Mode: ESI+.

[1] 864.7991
strong (>30%): 565.5168 [C36H69O4+] 591.5325 [C38H71O4+] 864.7979 [C54H106NO6+ (precursor)]
medium (5-30%): 577.5167 [C37H69O4+]
weak (<5%): 369.3509 370.3541 551.5012 [C35H67O4+] 563.5003 [C36H67O4+] 579.5316 [C37H71O4+] 605.5466 [C39H73O4+] 847.7682 862.0260
Best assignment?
triacylglycerol; TG 51:1; C54H102O6; [M+NH4]+. Only the total of carbons and double bonds is known. Retention 10.8 min.

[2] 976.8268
strong (>30%): 603.5302 [C39H71O4+] 627.5303 [C41H71O4+] 926.8119 [C59H108NO6+] 976.8282 [C63H110NO6+ (precursor)]
medium (5-30%): 577.5148 [C37H69O4+] 605.5449 625.5165 [C41H69O4+] 629.5457 [C41H73O4+] 653.5483 [C43H73O4+] 909.7822
weak (<5%): 339.2864 601.5146 631.5630 655.5592 891.7796
Annotation?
Composition C63H110NO6+; not identified further. Likely class: Glycerolipids. Estimated probability 0.94. Retention 10.6 min.

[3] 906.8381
strong (>30%): 605.5488 [C39H73O4+] 906.8453 [C57H112NO6+ (precursor)]
medium (5-30%): 369.3506 [C27H45+] 577.5172 [C37H69O4+] 607.5633 [C39H75O4+] 633.5793 [C41H77O4+]
weak (<5%): 478.3879 [C29H52NO4+] 492.4037 [C30H54NO4+] 551.5023 579.5308 [C37H71O4+] 666.6159
What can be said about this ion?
Likely formula C57H108O6 ([M+NH4]+, ion C57H112NO6+). Likely class: Glycerolipids. Estimated probability 0.98. Retention 11.1 min.

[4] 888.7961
strong (>30%): 589.5173 [C38H69O4+] 888.7977 [C56H106NO6+ (precursor)]
medium (5-30%): 563.5004 [C36H67O4+] 591.5322 [C38H71O4+] 601.5177 [C39H69O4+] 603.5327 [C39H71O4+] 862.7822 [C54H104NO6+]
weak (<5%): 565.5162 575.4990 [C37H67O4+] 577.5163 [C37H69O4+] 615.5326 [C40H71O4+] 617.5489 870.8586 871.7706 [C56H103O6+]
Which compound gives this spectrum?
Composition C56H106NO6+; not identified further. Likely class: Glycerolipids. Estimated probability 1.00. Retention 10.6 min.

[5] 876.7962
strong (>30%): 577.5161 [C37H69O4+] 603.5316 [C39H71O4+] 848.7645 [C53H102NO6+] 876.7961 [C55H106NO6+ (precursor)]
medium (5-30%): 549.4833 551.5004 [C35H67O4+] 575.4993 [C37H67O4+]
weak (<5%): 369.3497 [C27H45+] 429.3713 [C29H49O2+] 576.5031 578.5220 579.5256 602.5236 670.6443 848.6475 859.7697
Identity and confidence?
Composition C55H106NO6+; not identified further. Likely class: Glycerolipids. Estimated probability 1.00. Retention 11.4 min.

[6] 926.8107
strong (>30%): 926.8107 [C59H108NO6+ (precursor)]
medium (5-30%): 577.5167 [C37H69O4+] 603.5326 [C39H71O4+] 605.5480 [C39H73O4+] 627.5325 [C41H71O4+] 653.5483 [C43H73O4+] 888.7981 [C56H106NO6+] 909.7873 [C59H105O6+]
weak (<5%): 203.1788 287.2363 [C20H31O+] 289.2516 [C20H33O+] 315.2670 [C22H35O+] 339.2882 [C21H39O3+] 575.5004 [C37H67O4+] 589.5167 [C38H69O4+] 591.5317 [C38H71O4+] 599.5005 601.5168 [C39H69O4+] 625.5164 [C41H69O4+] 629.5475 [C41H73O4+] 891.7751 [C59H103O5+] 923.8409
Identity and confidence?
Composition C59H108NO6+; not identified further. Likely class: Glycerolipids. Estimated probability 1.00. Retention 10.6 min.

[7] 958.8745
strong (>30%): 906.8458 [C57H112NO6+] 958.8777 [C61H116NO6+ (precursor)]
medium (5-30%): 577.5161 [C37H69O4+] 601.5167 [C39H69O4+] 603.5331 [C39H71O4+] 605.5482 [C39H73O4+] 607.5635 [C39H75O4+] 633.5778 [C41H77O4+] 659.5952 [C43H79O4+] 661.6110 [C43H81O4+]
weak (<5%): 575.5004 [C37H67O4+] 579.5313 631.5641 657.5776 [C43H77O4+] 685.6085 [C45H81O4+] 687.6274 941.8486 [C61H113O6+]
Best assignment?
Composition C61H116NO6+; not identified further. Likely class: Glycerolipids. Estimated probability 0.99. Retention 11.1 min.

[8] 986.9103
strong (>30%): 687.6240 [C45H83O4+] 960.8890 [C61H118NO6+] 986.9055 [C63H120NO6+ (precursor)]
medium (5-30%): 575.4998 [C37H67O4+] 601.5152 [C39H69O4+] 603.5300 661.6072 663.6226 689.6390 [C45H85O4+] 934.8727 [C59H116NO6+]
weak (<5%): 577.5139 605.5438 659.5928 [C43H79O4+] 685.6094 713.6378 969.8803
Identity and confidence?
Composition C63H120NO6+; not identified further. Likely class: Glycerolipids. Estimated probability 0.99. Retention 11.4 min.

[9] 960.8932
strong (>30%): 934.8734 [C59H116NO6+] 960.8898 [C61H118NO6+ (precursor)]
medium (5-30%): 575.4994 [C37H67O4+] 577.5143 603.5296 635.5919 661.6088 [C43H81O4+] 663.6235 [C43H83O4+] 687.6241 [C45H83O4+]
weak (<5%): 279.0948 329.2118 515.4081 [C33H55O4+] 532.4315 549.4848 [C35H65O4+] 551.4999 605.5482 [C39H73O4+] 633.5778 [C41H77O4+] 659.5914 689.6423 [C45H85O4+]
What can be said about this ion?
Composition C61H118NO6+; not identified further. Likely class: Glycerolipids. Estimated probability 0.93. Retention 11.4 min.

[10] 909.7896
strong (>30%): 603.5308 605.5461 904.8266 909.7844 [C57H106NaO6+ (precursor)]
medium (5-30%): 577.5146 [C35H70NaO4+] 631.5615
weak (<5%): 579.5289 [C35H72NaO4+] 607.5600
What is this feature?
Tentative composition C57H106NaO6+. Retention 10.9 min.

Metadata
Species: Homo sapiens
Material: plasma
Dataset: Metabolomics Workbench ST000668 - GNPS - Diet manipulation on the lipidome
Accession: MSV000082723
